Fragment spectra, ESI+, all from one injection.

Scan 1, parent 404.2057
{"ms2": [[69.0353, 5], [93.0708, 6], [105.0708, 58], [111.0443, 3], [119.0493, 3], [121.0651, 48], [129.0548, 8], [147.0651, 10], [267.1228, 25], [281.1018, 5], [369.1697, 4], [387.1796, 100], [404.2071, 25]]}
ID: Ion C22H30NO6+, likely [M+NH4]+ of C22H26O6; structure open. RT = 32 s.
Ranked candidates for C22H26O6 [M+NH4]+: Cc1ccc(C2OC3COC(c4ccc(C)cc4)OC3C(C(O)CO)O2)cc1 0.47 | Cc1cccc(C2OC3COC(c4cccc(C)c4)OC3C(C(O)CO)O2)c1 0.06 | Cc1ccccc1C1OC2COC(c3ccccc3C)OC2C(C(O)CO)O1 0.05 | Cc1ccc(C2OCC(C3OC(c4ccc(C)cc4)OC3C(O)CO)O2)cc1 0.04 | something else 0.38
Peak assignments: m/z 93.0708 C7H9+ | m/z 105.0708 C8H9+ | m/z 121.0651 C8H9O+ | m/z 129.0548 C6H9O3+ | m/z 147.0651 C6H11O4+ | m/z 267.1228 C14H19O5+ | m/z 281.1018 C14H17O6+ | m/z 369.1697 C22H25O5+ (H2O + NH3 lost) | m/z 387.1796 C22H27O6+ (NH3 lost) | m/z 404.2071 C22H30NO6+ precursor

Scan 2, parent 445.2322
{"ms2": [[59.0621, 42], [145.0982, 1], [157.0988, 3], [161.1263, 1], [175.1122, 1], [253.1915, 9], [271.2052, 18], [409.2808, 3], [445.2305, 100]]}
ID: Not annotated. RT = 35 s

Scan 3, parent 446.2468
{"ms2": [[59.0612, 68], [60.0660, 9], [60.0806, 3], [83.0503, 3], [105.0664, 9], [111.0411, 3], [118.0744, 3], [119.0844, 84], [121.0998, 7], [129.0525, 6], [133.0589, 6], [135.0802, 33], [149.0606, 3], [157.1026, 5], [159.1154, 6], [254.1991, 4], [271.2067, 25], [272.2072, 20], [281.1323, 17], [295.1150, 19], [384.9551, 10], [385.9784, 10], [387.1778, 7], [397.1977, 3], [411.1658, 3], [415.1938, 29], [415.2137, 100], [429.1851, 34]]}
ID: Unknown. RT = 35 s

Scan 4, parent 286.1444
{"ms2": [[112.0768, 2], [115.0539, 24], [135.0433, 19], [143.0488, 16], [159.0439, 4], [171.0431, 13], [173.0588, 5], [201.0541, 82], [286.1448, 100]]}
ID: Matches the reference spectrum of Piperine. Formula C17H19NO3, ion [M+H]+, structure O=C(C=CC=Cc1ccc2c(c1)OCO2)N1CCCCC1. Class: Alkaloids and derivatives. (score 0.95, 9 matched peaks). RT = 37 s.
Peak assignments: m/z 115.0539 C9H7+ | m/z 135.0433 C8H7O2+ | m/z 143.0488 C10H7O+ | m/z 159.0439 C10H7O2+ | m/z 171.0431 C11H7O2+ | m/z 173.0588 C11H9O2+ | m/z 201.0541 C12H9O3+ (C5H11N lost) | m/z 286.1448 C17H20NO3+ precursor

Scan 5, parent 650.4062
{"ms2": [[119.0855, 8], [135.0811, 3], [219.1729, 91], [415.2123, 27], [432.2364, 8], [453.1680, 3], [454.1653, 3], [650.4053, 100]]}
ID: No annotation. RT = 38 s

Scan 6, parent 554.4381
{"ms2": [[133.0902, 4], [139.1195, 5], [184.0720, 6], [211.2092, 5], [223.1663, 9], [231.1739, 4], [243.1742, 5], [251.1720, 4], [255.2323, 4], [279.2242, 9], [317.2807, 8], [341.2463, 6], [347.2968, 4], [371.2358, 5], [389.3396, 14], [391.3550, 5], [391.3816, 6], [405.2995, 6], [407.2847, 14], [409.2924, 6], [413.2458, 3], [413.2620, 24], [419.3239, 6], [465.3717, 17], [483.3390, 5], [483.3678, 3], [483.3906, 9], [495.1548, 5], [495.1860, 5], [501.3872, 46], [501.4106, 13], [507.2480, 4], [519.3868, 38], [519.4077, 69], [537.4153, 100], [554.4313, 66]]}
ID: Unknown. RT = 74 s

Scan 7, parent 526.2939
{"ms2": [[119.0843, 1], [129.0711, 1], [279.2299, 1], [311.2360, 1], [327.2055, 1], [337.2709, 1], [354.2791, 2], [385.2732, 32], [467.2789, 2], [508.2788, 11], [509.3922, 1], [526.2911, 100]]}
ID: Level 3: LPE 22:6 | C27H44NO7P | [M+H]+. RT = 76 s.
Peak assignments: m/z 385.2732 C25H37O3+ | m/z 526.2911 C27H45NO7P+ precursor

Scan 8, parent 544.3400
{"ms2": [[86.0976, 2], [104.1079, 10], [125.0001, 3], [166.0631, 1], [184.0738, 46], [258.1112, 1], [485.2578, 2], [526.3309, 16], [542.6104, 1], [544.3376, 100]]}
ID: Fragments are those of a lysophosphatidylcholine. Mass fits LPC 20:4, C28H50NO7P, as [M+H]+. RT = 81 s.
Peak assignments: m/z 104.1079 C5H14NO+ | m/z 125.0001 C2H6O4P+ | m/z 184.0738 C5H15NO4P+ | m/z 526.3309 C28H49NO6P+ (H2O lost) | m/z 544.3376 C28H51NO7P+ precursor

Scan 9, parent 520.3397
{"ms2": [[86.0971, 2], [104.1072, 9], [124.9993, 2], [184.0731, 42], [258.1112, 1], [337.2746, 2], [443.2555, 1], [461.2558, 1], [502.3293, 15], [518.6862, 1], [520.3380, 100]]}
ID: [M+H]+ of LPC 18:2, C26H50NO7P (rule-based lipid annotation). RT = 93 s.
Peak assignments: m/z 86.0971 C5H12N+ | m/z 104.1072 C5H14NO+ | m/z 124.9993 C2H6O4P+ | m/z 184.0731 C5H15NO4P+ | m/z 502.3293 C26H49NO6P+ (H2O lost) | m/z 520.3380 C26H51NO7P+ precursor

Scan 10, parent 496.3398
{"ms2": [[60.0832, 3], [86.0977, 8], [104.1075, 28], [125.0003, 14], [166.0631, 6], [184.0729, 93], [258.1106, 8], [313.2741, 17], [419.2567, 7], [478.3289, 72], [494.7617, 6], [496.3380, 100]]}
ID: lysophosphatidylcholine; LPC 16:0; C24H50NO7P; [M+H]+. RT = 98 s.
Peak assignments: m/z 104.1075 C5H14NO+ | m/z 125.0003 C2H6O4P+ | m/z 166.0631 C5H13NO3P+ | m/z 184.0729 C5H15NO4P+ | m/z 258.1106 C8H21NO6P+ | m/z 313.2741 C19H37O3+ | m/z 419.2567 C21H40O6P+ (C3H11NO lost) | m/z 478.3289 C24H49NO6P+ (H2O lost) | m/z 496.3380 C24H51NO7P+ precursor

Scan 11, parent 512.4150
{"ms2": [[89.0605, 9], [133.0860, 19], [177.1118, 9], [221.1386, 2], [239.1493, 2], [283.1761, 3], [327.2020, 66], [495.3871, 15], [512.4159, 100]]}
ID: Ion C26H58NO8+, likely [M+NH4]+ of C26H54O8; structure open. Likely class: Organooxygen compounds. RT = 99 s.
Ranked candidates for C26H54O8 [M+NH4]+: Dodecylheptaglycol, CCCCCCCCCCCCOCCOCCOCCOCCOCCOCCOCCO 0.18 | CCCCCCCCCCC(C)OCCOCCOCCOCCOCCOCCOCCO (in silico) 0.07 | CCCCCCCC(CCCC)OCCOCCOCCOCCOCCOCCOCCO 0.06 | something else 0.69
Peak assignments: m/z 89.0605 C4H9O2+ | m/z 133.0860 C6H13O3+ | m/z 177.1118 C8H17O4+ | m/z 327.2020 C14H31O8+ | m/z 495.3871 C26H55O8+ (NH3 lost) | m/z 512.4159 C26H58NO8+ precursor

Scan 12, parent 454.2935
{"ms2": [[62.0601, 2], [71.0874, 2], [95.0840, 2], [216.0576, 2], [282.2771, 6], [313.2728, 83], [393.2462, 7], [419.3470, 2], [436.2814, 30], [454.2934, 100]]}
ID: lysophosphatidylethanolamine; LPE 16:0; C21H44NO7P; [M+H]+. The spectrum gives chain length, not branching or attachment site. RT = 100 s.
Peak assignments: m/z 313.2728 C19H37O3+ | m/z 436.2814 C21H43NO6P+ (H2O lost) | m/z 454.2934 C21H45NO7P+ precursor

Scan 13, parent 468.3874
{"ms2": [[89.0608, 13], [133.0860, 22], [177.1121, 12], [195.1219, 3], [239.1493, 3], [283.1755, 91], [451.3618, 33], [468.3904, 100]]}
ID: Ion C24H54NO7+, likely [M+NH4]+ of C24H50O7; structure open. Likely class: Organooxygen compounds. RT = 106 s.
Ranked candidates for C24H50O7 [M+NH4]+: Hexaethylene glycol monododecyl ether, CCCCCCCCCCCCOCCOCCOCCOCCOCCOCCO 0.45 | CCCCCCCCCCC(C)OCCOCCOCCOCCOCCOCCO (in silico) 0.04 | CCCCCCCC(CCCC)OCCOCCOCCOCCOCCOCCO 0.03 | something else 0.48
Peak assignments: m/z 283.1755 C12H27O7+ | m/z 451.3618 C24H51O7+ (NH3 lost) | m/z 468.3904 C24H54NO7+ precursor

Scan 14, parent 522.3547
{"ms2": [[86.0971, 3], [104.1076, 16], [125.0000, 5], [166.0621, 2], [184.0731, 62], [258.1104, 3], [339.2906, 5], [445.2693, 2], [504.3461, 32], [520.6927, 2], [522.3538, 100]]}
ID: [M+H]+ of LPC 18:1, C26H52NO7P (rule-based lipid annotation). Double-bond position and branching are not determined. RT = 111 s.
Peak assignments: m/z 86.0971 C5H12N+ | m/z 104.1076 C5H14NO+ | m/z 125.0000 C2H6O4P+ | m/z 184.0731 C5H15NO4P+ | m/z 258.1104 C8H21NO6P+ | m/z 339.2906 C21H39O3+ | m/z 504.3461 C26H51NO6P+ (H2O lost) | m/z 522.3538 C26H53NO7P+ precursor

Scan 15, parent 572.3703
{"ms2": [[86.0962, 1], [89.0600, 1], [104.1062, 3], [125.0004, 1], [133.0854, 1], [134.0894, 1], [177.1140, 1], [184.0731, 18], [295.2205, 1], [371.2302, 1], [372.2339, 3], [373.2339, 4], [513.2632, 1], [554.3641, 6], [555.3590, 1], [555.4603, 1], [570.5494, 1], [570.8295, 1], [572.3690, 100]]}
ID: lysophosphatidylcholine; LPC 22:4; C30H54NO7P; [M+H]+. RT = 111 s.
Peak assignments: m/z 104.1062 C5H14NO+ | m/z 125.0004 C2H6O4P+ | m/z 184.0731 C5H15NO4P+ | m/z 373.2339 C16H38O7P+ | m/z 554.3641 C30H53NO6P+ (H2O lost) | m/z 572.3690 C30H55NO7P+ precursor

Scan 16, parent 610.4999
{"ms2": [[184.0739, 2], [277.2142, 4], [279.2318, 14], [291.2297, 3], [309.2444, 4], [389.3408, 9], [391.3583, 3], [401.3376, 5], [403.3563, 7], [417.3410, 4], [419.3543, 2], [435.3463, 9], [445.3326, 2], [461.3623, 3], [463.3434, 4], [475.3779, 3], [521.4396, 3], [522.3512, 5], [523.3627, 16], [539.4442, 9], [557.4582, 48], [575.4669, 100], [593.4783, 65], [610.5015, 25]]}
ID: Ion C36H68NO6+, likely [M+NH4]+ of C36H64O6; structure open. RT = 112 s.
Peak assignments: m/z 279.2318 C18H31O2+ | m/z 309.2444 C19H33O3+ | m/z 389.3408 C26H45O2+ | m/z 403.3563 C27H47O2+ | m/z 435.3463 C27H47O4+ | m/z 539.4442 C36H59O3+ (H9NO3 lost) | m/z 557.4582 C36H61O4+ (2 H2O + NH3 lost) | m/z 575.4669 C36H63O5+ (H2O + NH3 lost) | m/z 593.4783 C36H65O6+ (NH3 lost) | m/z 610.5015 C36H68NO6+ precursor

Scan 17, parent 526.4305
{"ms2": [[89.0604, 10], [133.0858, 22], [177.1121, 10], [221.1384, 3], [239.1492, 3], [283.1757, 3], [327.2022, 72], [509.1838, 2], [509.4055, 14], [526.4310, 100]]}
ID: Ion C27H60NO8+, likely [M+NH4]+ of C27H56O8; structure open. Likely class: Organooxygen compounds. RT = 120 s.
Peak assignments: m/z 283.1757 C12H27O7+ | m/z 327.2022 C14H31O8+ | m/z 509.4055 C27H57O8+ (NH3 lost) | m/z 526.4310 C27H60NO8+ precursor

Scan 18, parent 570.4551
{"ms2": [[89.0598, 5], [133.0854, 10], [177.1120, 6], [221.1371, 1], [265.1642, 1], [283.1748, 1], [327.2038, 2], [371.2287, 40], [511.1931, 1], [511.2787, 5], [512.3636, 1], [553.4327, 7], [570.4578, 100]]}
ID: Ion C29H64NO9+, likely [M+NH4]+ of C29H60O9; structure open. Likely class: Organooxygen compounds. RT = 127 s.
Ranked candidates for C29H60O9 [M+NH4]+: CCCCCCCCCCCC(C)OCCOCCOCCOCCOCCOCCOCCOCCO 0.23 | CCCCCCCCCCCCCOCCOCCOCCOCCOCCOCCOCCOCCO 0.06 | CCCCCCC(CCCCCC)OCCOCCOCCOCCOCCOCCOCCOCCO (in silico) 0.03 | something else 0.68
Peak assignments: m/z 89.0598 C4H9O2+ | m/z 133.0854 C6H13O3+ | m/z 177.1120 C8H17O4+ | m/z 371.2287 C16H35O9+ | m/z 553.4327 C29H61O9+ (NH3 lost) | m/z 570.4578 C29H64NO9+ precursor

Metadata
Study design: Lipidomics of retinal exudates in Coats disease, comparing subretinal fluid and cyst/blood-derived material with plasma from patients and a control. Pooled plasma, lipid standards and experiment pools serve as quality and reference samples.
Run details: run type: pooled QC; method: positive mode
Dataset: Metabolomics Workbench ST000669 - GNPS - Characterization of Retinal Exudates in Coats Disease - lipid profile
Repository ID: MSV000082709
